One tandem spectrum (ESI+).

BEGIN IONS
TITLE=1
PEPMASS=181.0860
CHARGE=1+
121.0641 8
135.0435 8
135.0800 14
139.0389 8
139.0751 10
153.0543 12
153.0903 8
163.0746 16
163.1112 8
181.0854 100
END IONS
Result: Likely formula C10H12O3 ([M+H]+, ion C10H13O3+). It comes off at 0.2 min.
Candidates for C10H12O3 [M+H]+, with the chance of each: Anisyl acetate, COc1ccc(COC(C)=O)cc1 (22%); COc1ccc(CCC(=O)O)cc1 (3%); none of these (75%)
Fragment ions: m/z 181.0854 precursor; m/z 163.0746 C10H11O2+ loss of H2O; m/z 153.0903 C9H13O2+ loss of CO; m/z 153.0543 C8H9O3+ loss of C2H4; m/z 139.0751 C8H11O2+ loss of C2H2O; m/z 139.0389 C7H7O3+ loss of C3H6; m/z 135.0800 C9H11O+ loss of CH2O2; m/z 135.0435 C8H7O2+ loss of C2H6O; m/z 121.0641 C8H9O+ loss of C2H4O2

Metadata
Source given for the study: environmental samples
Acquired on: LTQ Orbitrap Elite
Preparation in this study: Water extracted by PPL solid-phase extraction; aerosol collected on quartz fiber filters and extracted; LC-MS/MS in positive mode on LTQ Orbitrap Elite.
Study design: Coastal water and aerosol were sampled near a polluted river mouth and a reference pier to test whether coastal water pollution transfers to the air in sea spray aerosol. Non-targeted LC-MS/MS profiled dissolved organic matter in water and aerosol extracts from several sites.
Latitude and longitude as deposited: 32.54 N, 117.13 W
Method: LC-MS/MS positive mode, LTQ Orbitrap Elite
Extract: PPL solid-phase extraction
Site: Border Field
Setting: surf zone
Material: seawater or river water
Study: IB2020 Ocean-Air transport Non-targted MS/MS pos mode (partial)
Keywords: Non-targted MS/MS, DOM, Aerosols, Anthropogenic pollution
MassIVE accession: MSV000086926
